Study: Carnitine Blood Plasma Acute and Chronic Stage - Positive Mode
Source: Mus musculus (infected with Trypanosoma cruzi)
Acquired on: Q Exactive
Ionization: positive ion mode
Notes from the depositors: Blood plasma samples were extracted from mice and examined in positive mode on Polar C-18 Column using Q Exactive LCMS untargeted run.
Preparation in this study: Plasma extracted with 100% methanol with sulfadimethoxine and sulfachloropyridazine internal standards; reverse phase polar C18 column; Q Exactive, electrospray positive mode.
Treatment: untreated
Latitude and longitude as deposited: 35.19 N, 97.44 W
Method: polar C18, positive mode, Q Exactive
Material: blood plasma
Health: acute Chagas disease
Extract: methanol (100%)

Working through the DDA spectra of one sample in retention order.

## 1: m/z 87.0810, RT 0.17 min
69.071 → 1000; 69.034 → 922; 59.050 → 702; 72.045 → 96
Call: Ion C5H11O+, likely [M+H]+ of C5H10O; structure open. Likely class: Organooxygen compounds.
Fragment ions: 59.050 = C3H7O+ loss of C2H4; 69.071 = C5H9+ loss of H2O
Chance of each structure for C5H10O [M+H]+: 2-methyl-3-buten-2-ol, C=CC(C)(C)O, p=36%; Cyclopentanol, OC1CCCC1, p=8%; 2-Pentanone, CCCC(C)=O, p=3%; Isovaleraldehyde, CC(C)CC=O, p=3%; 2-methylbutanal, CCC(C)C=O, p=3%; other, p=47%

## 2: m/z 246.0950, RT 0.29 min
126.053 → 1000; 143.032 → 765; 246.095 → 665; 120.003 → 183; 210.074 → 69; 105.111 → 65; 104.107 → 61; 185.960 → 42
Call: Ion C8H17NNaO6+, likely [M+Na]+ of C8H17NO6; structure open. Likely class: Organooxygen compounds.
Fragment ions: 104.107 = C5H14NO+ loss of C3H3NaO5; 126.053 = C4H9NNaO2+ loss of C4H8O4; 143.032 = C4H8NaO4+ loss of C4H9NO2; 246.095 = precursor
Chance of each structure for C8H17NO6 [M+Na]+: O=CC(NCCO)C(O)C(O)C(O)CO (in silico), p=20%; 2-(2-aminoethoxy)-3,4,5,6-tetrahydroxyhexanal, NCCOC(C=O)C(O)C(O)C(O)CO, p=6%; other, p=74%

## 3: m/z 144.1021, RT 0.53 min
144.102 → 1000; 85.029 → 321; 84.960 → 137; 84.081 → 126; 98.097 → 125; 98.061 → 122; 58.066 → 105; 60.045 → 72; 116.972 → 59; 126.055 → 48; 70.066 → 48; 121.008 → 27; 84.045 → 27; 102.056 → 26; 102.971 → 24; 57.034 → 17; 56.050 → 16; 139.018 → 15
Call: The ion is C7H14NO2+.
Fragment ions: 56.050 = C3H6N+ loss of C4H8O2; 57.034 = C3H5O+ loss of C4H9NO; 58.066 = C3H8N+ loss of C4H6O2; 60.045 = C2H6NO+ loss of C5H8O; 70.066 = C4H8N+ loss of C3H6O2; 84.045 = C4H6NO+ loss of C3H8O; 84.081 = C5H10N+ loss of C2H4O2; 85.029 = C4H5O2+ loss of C3H9N; 98.061 = C5H8NO+ loss of C2H6O; 98.097 = C6H12N+ loss of CH2O2; 102.056 = C4H8NO2+ loss of C3H6; 144.102 = precursor

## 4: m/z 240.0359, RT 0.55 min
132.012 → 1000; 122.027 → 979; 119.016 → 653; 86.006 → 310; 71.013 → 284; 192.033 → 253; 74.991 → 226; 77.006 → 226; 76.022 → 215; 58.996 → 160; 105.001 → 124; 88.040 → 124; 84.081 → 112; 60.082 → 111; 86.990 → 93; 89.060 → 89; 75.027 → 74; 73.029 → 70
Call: Ion C7H14NO4S2+, likely [M+H]+ of C7H13NO4S2; structure open. Likely class: Carboxylic acids and derivatives.
Fragment ions: 58.996 = C2H3S+ loss of C5H11NO4S; 60.082 = C3H10N+ loss of C4H4O4S2; 71.013 = C3H3O2+ loss of C4H11NO2S2; 73.029 = C3H5O2+ loss of C4H9NO2S2; 74.991 = C2H3OS+ loss of C5H11NO3S; 75.027 = C3H7S+ loss of C4H7NO4S; 76.022 = C2H6NS+ loss of C5H8O4S; 77.006 = C2H5OS+ loss of C5H9NO3S; 84.081 = C5H10N+ loss of C2H4O4S2; 86.006 = C3H4NS+ loss of C4H10O4S; 86.990 = C3H3OS+ loss of C4H11NO3S; 88.040 = C3H6NO2+ loss of C4H8O2S2; 89.060 = C4H9O2+ loss of C3H5NO2S2; 105.001 = C3H5O2S+ loss of C4H9NO2S; 119.016 = C4H7O2S+ loss of C3H7NO2S; 122.027 = C3H8NO2S+ loss of C4H6O2S; 132.012 = C4H6NO2S+ loss of C3H8O2S; 192.033 = C6H10NO4S+ loss of CH4S
Chance of each structure for C7H13NO4S2 [M+H]+: CSC(CC(=O)O)SCC(N)C(=O)O (in silico), p=21%; other, p=79%

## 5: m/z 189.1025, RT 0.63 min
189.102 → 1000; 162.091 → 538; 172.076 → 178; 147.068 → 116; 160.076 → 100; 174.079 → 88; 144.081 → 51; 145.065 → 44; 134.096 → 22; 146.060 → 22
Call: The ion is C11H13N2O+.
Fragment ions: 134.096 = C9H12N+ loss of C2HNO; 144.081 = C10H10N+ loss of CH3NO; 145.065 = C10H9O+ loss of CH4N2; 146.060 = C9H8NO+ loss of C2H5N; 147.068 = C9H9NO+•; 160.076 = C10H10NO+ loss of CH3N; 162.091 = C10H12NO+ loss of HCN; 172.076 = C11H10NO+ loss of NH3; 174.079 = C10H10N2O+•; 189.102 = precursor

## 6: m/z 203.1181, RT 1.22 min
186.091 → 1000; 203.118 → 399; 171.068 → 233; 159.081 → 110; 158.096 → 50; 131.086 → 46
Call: Ion C12H15N2O+, likely [M+H]+ of C12H14N2O; structure open.
Fragment ions: 131.086 = C10H11+ loss of C2H4N2O; 158.096 = C11H12N+ loss of CH3NO; 159.081 = C11H11O+ loss of CH4N2; 171.068 = C11H9NO+•; 186.091 = C12H12NO+ loss of NH3; 203.118 = precursor

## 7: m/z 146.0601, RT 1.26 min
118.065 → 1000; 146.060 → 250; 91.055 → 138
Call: The ion is C9H8NO+.
Fragment ions: 91.055 = C7H7+ loss of C2HNO; 118.065 = C8H8N+ loss of CO; 146.060 = precursor

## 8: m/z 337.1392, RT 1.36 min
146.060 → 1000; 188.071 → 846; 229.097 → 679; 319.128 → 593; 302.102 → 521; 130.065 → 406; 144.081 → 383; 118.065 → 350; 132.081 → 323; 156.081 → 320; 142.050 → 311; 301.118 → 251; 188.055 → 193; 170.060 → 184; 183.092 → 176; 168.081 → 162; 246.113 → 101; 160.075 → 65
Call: Ion C16H21N2O6+, likely [M+H]+ of C16H20N2O6; structure open.
Fragment ions: 118.065 = C8H8N+; 130.065 = C9H8N+; 132.081 = C9H10N+; 142.050 = C6H8NO3+ loss of C10H13NO3; 144.081 = C10H10N+ loss of C6H11NO6; 146.060 = C9H8NO+ loss of C7H13NO5; 156.081 = C11H10N+ loss of C5H11NO6; 168.081 = C12H10N+ loss of C4H11NO6; 170.060 = C11H8NO+ loss of C5H13NO5; 183.092 = C12H11N2+ loss of C4H10O6; 188.071 = C11H10NO2+ loss of C5H11NO4; 229.097 = C13H13N2O2+ loss of C3H8O4; 246.113 = C14H16NO3+ loss of C2H5NO3; 301.118 = C16H17N2O4+ loss of 2 H2O; 302.102 = C16H16NO5+ loss of H2O + NH3
Chance of each structure for C16H20N2O6 [M+H]+: NC(Cc1cn(C2OCC(O)C(O)C2O)c2ccccc12)C(=O)O, p=8%; NC(Cc1c(C2OCC(O)C(O)C2O)[nH]c2ccccc12)C(=O)O, p=8%; NC(Cc1cn(C2OC(CO)C(O)C2O)c2ccccc12)C(=O)O (in silico), p=5%; O=C(O)C1Cc2c([nH]c3ccccc23)C(C(O)C(O)C(O)CO)N1, p=5%; other, p=74%

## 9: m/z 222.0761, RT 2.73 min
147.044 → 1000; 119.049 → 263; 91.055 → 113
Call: The ion is C11H12NO4+.
Fragment ions: 91.055 = C7H7+ loss of C4H5NO4; 119.049 = C8H7O+ loss of C3H5NO3; 147.044 = C9H7O2+ loss of C2H5NO2

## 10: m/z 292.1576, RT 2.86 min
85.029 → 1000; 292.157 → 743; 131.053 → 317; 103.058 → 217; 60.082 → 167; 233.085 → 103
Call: Ion C13H26NO4S+, likely [M]+ of C13H26NO4S; structure open. Likely class: Fatty Acyls.
Fragment ions: 60.082 = C3H10N+; 85.029 = C4H5O2+; 103.058 = C5H11S+ loss of C8H15NO4; 131.053 = C6H11OS+ loss of C7H15NO3; 233.085 = C10H17O4S+ loss of C3H9N; 292.157 = precursor
Chance of each structure for C13H26NO4S [M]+: CSCCCCC(=O)OC(CC(=O)O)C[N+](C)(C)C (in silico), p=22%; other, p=78%

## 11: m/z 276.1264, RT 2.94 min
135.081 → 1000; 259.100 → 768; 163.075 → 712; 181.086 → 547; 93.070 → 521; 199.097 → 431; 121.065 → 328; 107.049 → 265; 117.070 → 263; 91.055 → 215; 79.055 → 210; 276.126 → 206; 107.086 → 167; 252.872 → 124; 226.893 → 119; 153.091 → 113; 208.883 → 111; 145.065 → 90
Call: Tentative composition C12H22NO4S+.
Fragment ions: 79.055 = C6H7+ loss of C6H15NO4S; 91.055 = C7H7+ loss of C5H15NO4S; 93.070 = C7H9+ loss of C5H13NO4S; 107.049 = C7H7O+ loss of C5H15NO3S; 107.086 = C8H11+ loss of C4H11NO4S; 117.070 = C9H9+ loss of C3H13NO4S; 121.065 = C8H9O+ loss of C4H13NO3S; 135.081 = C9H11O+ loss of C3H11NO3S; 145.065 = C10H9O+ loss of C2H13NO3S; 153.091 = C9H13O2+ loss of C3H9NO2S; 163.075 = C10H11O2+ loss of C2H11NO2S; 181.086 = C10H13O3+ loss of C2H9NOS; 199.097 = C10H15O4+ loss of C2H7NS; 259.100 = C12H19O4S+ loss of NH3; 276.126 = precursor

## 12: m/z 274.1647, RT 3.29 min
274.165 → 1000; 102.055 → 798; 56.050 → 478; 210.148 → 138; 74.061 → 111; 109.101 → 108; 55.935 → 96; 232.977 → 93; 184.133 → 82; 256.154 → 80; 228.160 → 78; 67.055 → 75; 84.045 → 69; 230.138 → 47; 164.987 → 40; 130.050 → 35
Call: Ion C13H24NO5+, likely [M+H]+ of C13H23NO5; structure open. Likely class: Carboxylic acids and derivatives.
Fragment ions: 56.050 = C3H6N+; 67.055 = C5H7+; 74.061 = C3H8NO+; 84.045 = C4H6NO+ loss of C9H18O4; 102.055 = C4H8NO2+ loss of C9H16O3; 109.101 = C8H13+ loss of C5H11NO5; 130.050 = C5H8NO3+ loss of C8H16O2; 184.133 = C10H18NO2+ loss of C3H6O3; 228.160 = C12H22NO3+ loss of CH2O2; 274.165 = precursor

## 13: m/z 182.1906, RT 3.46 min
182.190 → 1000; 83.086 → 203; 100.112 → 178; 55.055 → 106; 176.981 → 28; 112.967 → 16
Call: The ion is C12H24N+. Likely class: Organonitrogen compounds.
Fragment ions: 55.055 = C4H7+ loss of C8H17N; 83.086 = C6H11+ loss of C6H13N; 100.112 = C6H14N+ loss of C6H10; 182.190 = precursor

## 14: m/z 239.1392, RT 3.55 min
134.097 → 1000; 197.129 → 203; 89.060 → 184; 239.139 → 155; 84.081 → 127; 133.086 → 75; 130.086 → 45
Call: Tentative composition C12H19N2O3+. Likely class: Carboxylic acids and derivatives.
Fragment ions: 84.081 = C5H10N+ loss of C7H9NO3; 130.086 = C6H12NO2+ loss of C6H7NO; 134.097 = C9H12N+ loss of C3H7NO3; 197.129 = C10H17N2O2+ loss of C2H2O; 239.139 = precursor
Chance of each structure for C12H18N2O3 [M+H]+: CC(=O)NC(CCCCn1cccc1)C(=O)O (in silico), p=17%; other, p=83%

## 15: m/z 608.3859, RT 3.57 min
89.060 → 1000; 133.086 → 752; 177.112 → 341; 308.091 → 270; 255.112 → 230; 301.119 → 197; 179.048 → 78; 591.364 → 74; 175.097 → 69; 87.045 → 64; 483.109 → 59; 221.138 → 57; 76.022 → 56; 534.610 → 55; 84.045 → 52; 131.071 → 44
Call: The ion is C26H58NO14+. Likely class: Organooxygen compounds.
Fragment ions: 87.045 = C4H7O2+; 89.060 = C4H9O2+; 131.071 = C6H11O3+; 133.086 = C6H13O3+; 175.097 = C8H15O4+; 177.112 = C8H17O4+; 221.138 = C10H21O5+

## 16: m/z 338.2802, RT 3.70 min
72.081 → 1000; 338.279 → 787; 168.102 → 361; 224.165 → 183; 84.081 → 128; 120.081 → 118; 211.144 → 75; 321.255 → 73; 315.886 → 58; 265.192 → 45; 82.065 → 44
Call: The ion is C19H36N3O2+.
Fragment ions: 72.081 = C4H10N+; 82.065 = C5H8N+; 84.081 = C5H10N+; 120.081 = C8H10N+; 168.102 = C9H14NO2+ loss of C10H22N2; 211.144 = C11H19N2O2+ loss of C8H17N; 224.165 = C13H22NO2+ loss of C6H14N2; 265.192 = C15H25N2O2+ loss of C4H11N; 321.255 = C19H33N2O2+ loss of NH3; 338.279 = precursor

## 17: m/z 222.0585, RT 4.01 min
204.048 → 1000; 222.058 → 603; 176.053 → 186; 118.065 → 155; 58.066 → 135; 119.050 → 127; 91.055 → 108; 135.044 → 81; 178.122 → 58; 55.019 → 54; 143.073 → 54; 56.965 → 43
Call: Ion C11H12NO2S+, likely [M+H]+ of C11H11NO2S; structure open.
Fragment ions: 55.019 = C3H3O+ loss of C8H9NOS; 58.066 = C3H8N+ loss of C8H4O2S; 91.055 = C7H7+ loss of C4H5NO2S; 118.065 = C8H8N+ loss of C3H4O2S; 119.050 = C8H7O+ loss of C3H5NOS; 135.044 = C8H7O2+ loss of C3H5NS; 176.053 = C10H10NS+ loss of CH2O2; 204.048 = C11H10NOS+ loss of H2O; 222.058 = precursor
Chance of each structure for C11H11NO2S [M+H]+: 4-(1,3-benzothiazol-2-yl)butanoic acid, O=C(O)CCCc1nc2ccccc2s1, p=20%; other, p=80%

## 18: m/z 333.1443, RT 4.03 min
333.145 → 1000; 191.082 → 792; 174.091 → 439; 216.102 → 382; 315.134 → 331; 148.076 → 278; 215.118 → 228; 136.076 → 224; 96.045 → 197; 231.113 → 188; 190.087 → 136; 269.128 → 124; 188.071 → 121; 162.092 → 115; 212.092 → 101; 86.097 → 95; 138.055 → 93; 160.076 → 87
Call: Ion C17H21N2O5+, likely [M+H]+ of C17H20N2O5; structure open.
Fragment ions: 86.097 = C5H12N+; 96.045 = C5H6NO+; 136.076 = C8H10NO+ loss of C9H11NO4; 138.055 = C7H8NO2+ loss of C10H13NO3; 148.076 = C9H10NO+ loss of C8H11NO4; 160.076 = C10H10NO+ loss of C7H11NO4; 162.092 = C10H12NO+ loss of C7H9NO4; 174.091 = C11H12NO+ loss of C6H9NO4; 188.071 = C11H10NO2+ loss of C6H11NO3; 190.087 = C11H12NO2+ loss of C6H9NO3; 191.082 = C10H11N2O2+ loss of C7H10O3; 212.092 = C10H14NO4+ loss of C7H7NO; 215.118 = C13H15N2O+ loss of C4H6O4; 216.102 = C13H14NO2+ loss of C4H7NO3; 231.113 = C13H15N2O2+ loss of C4H6O3; 269.128 = C13H19NO5+•; 315.134 = C17H19N2O4+ loss of H2O; 333.145 = precursor

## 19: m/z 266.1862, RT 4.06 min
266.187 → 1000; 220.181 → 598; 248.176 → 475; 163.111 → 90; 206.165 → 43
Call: Ion C14H24N3O2+, likely [M+H]+ of C14H23N3O2; structure open.
Fragment ions: 163.111 = C9H13N3+•; 206.165 = C12H20N3+ loss of C2H4O2; 220.181 = C13H22N3+ loss of CH2O2; 248.176 = C14H22N3O+ loss of H2O; 266.187 = precursor

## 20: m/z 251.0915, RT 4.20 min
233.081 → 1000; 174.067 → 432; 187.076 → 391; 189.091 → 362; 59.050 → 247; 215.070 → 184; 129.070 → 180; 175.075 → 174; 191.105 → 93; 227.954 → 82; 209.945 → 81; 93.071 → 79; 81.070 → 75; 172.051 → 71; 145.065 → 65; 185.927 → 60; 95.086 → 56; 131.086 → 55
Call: Ion C13H15O5+, likely [M+H]+ of C13H14O5; structure open.
Fragment ions: 59.050 = C3H7O+ loss of C10H8O4; 81.070 = C6H9+ loss of C7H6O5; 93.071 = C7H9+ loss of C6H6O5; 95.086 = C7H11+ loss of C6H4O5; 129.070 = C10H9+ loss of C3H6O5; 131.086 = C10H11+ loss of C3H4O5; 145.065 = C10H9O+ loss of C3H6O4; 174.067 = C11H10O2+•; 175.075 = C11H11O2+ loss of C2H4O3; 187.076 = C12H11O2+ loss of CH2O2 + H2O; 189.091 = C12H13O2+ loss of CH2O3; 233.081 = C13H13O4+ loss of H2O

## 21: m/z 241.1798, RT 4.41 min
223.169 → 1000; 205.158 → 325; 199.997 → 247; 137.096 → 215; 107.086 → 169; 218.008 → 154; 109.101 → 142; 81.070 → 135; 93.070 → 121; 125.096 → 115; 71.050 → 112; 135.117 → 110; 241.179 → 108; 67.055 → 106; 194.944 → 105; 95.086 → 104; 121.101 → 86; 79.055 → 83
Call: Ion C14H25O3+, likely [M+H]+ of C14H24O3; structure open.
Fragment ions: 67.055 = C5H7+ loss of C9H18O3; 71.050 = C4H7O+ loss of C10H18O2; 79.055 = C6H7+ loss of C8H18O3; 81.070 = C6H9+ loss of C8H16O3; 93.070 = C7H9+ loss of C7H16O3; 95.086 = C7H11+ loss of C7H14O3; 107.086 = C8H11+ loss of C6H14O3; 109.101 = C8H13+ loss of C6H12O3; 121.101 = C9H13+ loss of C5H12O3; 125.096 = C8H13O+ loss of C6H12O2; 135.117 = C10H15+ loss of C4H10O3; 137.096 = C9H13O+ loss of C5H12O2; 205.158 = C14H21O+ loss of 2 H2O; 223.169 = C14H23O2+ loss of H2O; 241.179 = precursor

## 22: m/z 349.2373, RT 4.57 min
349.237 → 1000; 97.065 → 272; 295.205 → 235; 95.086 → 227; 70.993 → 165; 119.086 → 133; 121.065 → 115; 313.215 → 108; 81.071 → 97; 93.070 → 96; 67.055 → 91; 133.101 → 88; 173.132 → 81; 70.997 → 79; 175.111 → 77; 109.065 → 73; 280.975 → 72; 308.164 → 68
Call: The ion is C21H33O4+.
Fragment ions: 67.055 = C5H7+; 81.071 = C6H9+; 93.070 = C7H9+; 95.086 = C7H11+; 97.065 = C6H9O+; 109.065 = C7H9O+; 119.086 = C9H11+; 121.065 = C8H9O+; 133.101 = C10H13+; 173.132 = C13H17+ loss of C8H16O4; 295.205 = C21H27O+ loss of 3 H2O; 349.237 = precursor
Chance of each structure for C21H32O4 [M+H]+: 3,17,20-trihydroxy-pregn-5-en-11-one, CC(O)C1(O)CCC2C3CC=C4CC(O)CCC4(C)C3C(=O)CC21C, p=15%; Alfadolone, CC12CC(=O)C3C(CCC4CC(O)CCC43C)C1CCC2C(=O)CO, p=13%; CC(=O)C1(O)CCC2C3CCC4CC(O)CCC4(C)C3C(=O)CC21C, p=9%; 20beta-dihydrocorticosterone, CC12CCC(=O)C=C1CCC1C2C(O)CC2(C)C(C(O)CO)CCC12, p=6%; CC(O)C1(O)CCC2C3CC(O)C4=CC(=O)CCC4(C)C3CCC21C, p=6%; other, p=51%

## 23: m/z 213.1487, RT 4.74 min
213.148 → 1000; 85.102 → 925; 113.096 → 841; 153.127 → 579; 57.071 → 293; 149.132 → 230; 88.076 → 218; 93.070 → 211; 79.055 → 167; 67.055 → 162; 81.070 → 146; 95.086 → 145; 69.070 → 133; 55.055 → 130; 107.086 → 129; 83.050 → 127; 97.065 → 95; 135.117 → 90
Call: The ion is C12H21O3+.
Fragment ions: 55.055 = C4H7+ loss of C8H14O3; 57.071 = C4H9+ loss of C8H12O3; 67.055 = C5H7+ loss of C7H14O3; 69.070 = C5H9+ loss of C7H12O3; 79.055 = C6H7+ loss of C6H14O3; 81.070 = C6H9+ loss of C6H12O3; 83.050 = C5H7O+ loss of C7H14O2; 85.102 = C6H13+ loss of C6H8O3; 93.070 = C7H9+ loss of C5H12O3; 95.086 = C7H11+ loss of C5H10O3; 97.065 = C6H9O+ loss of C6H12O2; 107.086 = C8H11+ loss of C4H10O3; 113.096 = C7H13O+ loss of C5H8O2; 135.117 = C10H15+ loss of C2H6O3; 149.132 = C11H17+ loss of CH2O2 + H2O; 153.127 = C10H17O+ loss of C2H4O2; 213.148 = precursor

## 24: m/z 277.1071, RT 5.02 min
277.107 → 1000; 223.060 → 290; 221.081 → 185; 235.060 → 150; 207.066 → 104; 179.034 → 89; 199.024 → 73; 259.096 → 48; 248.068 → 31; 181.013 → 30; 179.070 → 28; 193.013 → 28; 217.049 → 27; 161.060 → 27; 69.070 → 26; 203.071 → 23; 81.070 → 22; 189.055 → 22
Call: The ion is C15H17O5+.
Fragment ions: 69.070 = C5H9+; 81.070 = C6H9+ loss of C9H8O5; 161.060 = C10H9O2+ loss of C5H8O3; 179.034 = C9H7O4+ loss of C6H10O; 179.070 = C10H11O3+ loss of C5H6O2; 181.013 = C8H5O5+ loss of C7H12; 189.055 = C11H9O3+ loss of C4H8O2; 193.013 = C9H5O5+ loss of C6H12; 203.071 = C12H11O3+ loss of C3H6O2; 207.066 = C11H11O4+ loss of C4H6O; 217.049 = C12H9O4+ loss of C3H8O; 221.081 = C12H13O4+ loss of C3H4O; 223.060 = C11H11O5+ loss of C4H6; 235.060 = C12H11O5+ loss of C3H6; 248.068 = C13H12O5+•; 277.107 = precursor

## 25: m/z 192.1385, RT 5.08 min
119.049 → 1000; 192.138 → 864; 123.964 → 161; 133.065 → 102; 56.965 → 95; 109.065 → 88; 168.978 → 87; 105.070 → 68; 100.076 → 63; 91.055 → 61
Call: The ion is C12H18NO+. Likely class: Benzene and substituted derivatives.
Fragment ions: 91.055 = C7H7+ loss of C5H11NO; 100.076 = C5H10NO+ loss of C7H8; 105.070 = C8H9+ loss of C4H9NO; 109.065 = C7H9O+ loss of C5H9N; 119.049 = C8H7O+ loss of C4H11N; 133.065 = C9H9O+ loss of C3H9N; 192.138 = precursor

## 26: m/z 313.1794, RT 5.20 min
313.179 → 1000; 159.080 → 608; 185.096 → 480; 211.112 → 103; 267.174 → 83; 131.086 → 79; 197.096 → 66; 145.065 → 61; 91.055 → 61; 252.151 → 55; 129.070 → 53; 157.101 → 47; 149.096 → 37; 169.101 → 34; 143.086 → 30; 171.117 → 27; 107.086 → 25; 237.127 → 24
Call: The ion is C20H25O3+. Likely class: Prenol lipids.
Fragment ions: 91.055 = C7H7+; 107.086 = C8H11+; 129.070 = C10H9+ loss of C10H16O3; 131.086 = C10H11+ loss of C10H14O3; 143.086 = C11H11+ loss of C9H14O3; 145.065 = C10H9O+ loss of C10H16O2; 149.096 = C10H13O+ loss of C10H12O2; 157.101 = C12H13+ loss of C8H12O3; 159.080 = C11H11O+ loss of C9H14O2; 169.101 = C13H13+ loss of C7H12O3; 171.117 = C13H15+ loss of C7H10O3; 185.096 = C13H13O+ loss of C7H12O2; 197.096 = C14H13O+ loss of C6H12O2; 211.112 = C15H15O+ loss of C5H10O2; 267.174 = C19H23O+ loss of CH2O2; 313.179 = precursor

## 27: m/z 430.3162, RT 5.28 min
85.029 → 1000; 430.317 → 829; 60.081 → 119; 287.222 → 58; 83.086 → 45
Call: Level 3: CAR 16:1;O2 | C23H43NO6 | [M+H]+.
Fragment ions: 60.081 = C3H10N+; 83.086 = C6H11+; 85.029 = C4H5O2+; 287.222 = C16H31O4+ loss of C7H13NO2; 430.317 = precursor

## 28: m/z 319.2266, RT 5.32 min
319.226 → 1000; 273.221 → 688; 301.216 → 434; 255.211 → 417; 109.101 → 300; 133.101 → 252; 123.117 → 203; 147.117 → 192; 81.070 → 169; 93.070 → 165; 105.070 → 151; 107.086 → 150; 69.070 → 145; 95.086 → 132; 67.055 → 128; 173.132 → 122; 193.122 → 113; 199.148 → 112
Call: The ion is C20H31O3+. Likely class: Prenol lipids.
Fragment ions: 67.055 = C5H7+; 69.070 = C5H9+; 81.070 = C6H9+; 93.070 = C7H9+; 95.086 = C7H11+; 105.070 = C8H9+; 107.086 = C8H11+; 109.101 = C8H13+; 123.117 = C9H15+ loss of C11H16O3; 133.101 = C10H13+ loss of C10H18O3; 147.117 = C11H15+ loss of C9H16O3; 173.132 = C13H17+ loss of C7H14O3; 193.122 = C12H17O2+ loss of C8H14O; 199.148 = C15H19+ loss of C5H12O3; 255.211 = C19H27+ loss of CH2O2 + H2O; 273.221 = C19H29O+ loss of CH2O2; 301.216 = C20H29O2+ loss of H2O; 319.226 = precursor

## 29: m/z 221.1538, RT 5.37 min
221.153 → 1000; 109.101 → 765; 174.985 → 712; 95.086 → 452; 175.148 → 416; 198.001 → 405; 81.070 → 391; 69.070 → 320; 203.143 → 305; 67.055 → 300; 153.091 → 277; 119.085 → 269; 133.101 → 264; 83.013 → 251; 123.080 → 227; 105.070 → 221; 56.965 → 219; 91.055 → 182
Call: The ion is C14H21O2+.
Fragment ions: 67.055 = C5H7+ loss of C9H14O2; 69.070 = C5H9+ loss of C9H12O2; 81.070 = C6H9+ loss of C8H12O2; 83.013 = C4H3O2+ loss of C10H18; 91.055 = C7H7+ loss of C7H14O2; 95.086 = C7H11+ loss of C7H10O2; 105.070 = C8H9+ loss of C6H12O2; 109.101 = C8H13+ loss of C6H8O2; 119.085 = C9H11+ loss of C5H10O2; 123.080 = C8H11O+ loss of C6H10O; 133.101 = C10H13+ loss of C4H8O2; 153.091 = C9H13O2+ loss of C5H8; 175.148 = C13H19+ loss of CH2O2; 203.143 = C14H19O+ loss of H2O; 221.153 = precursor
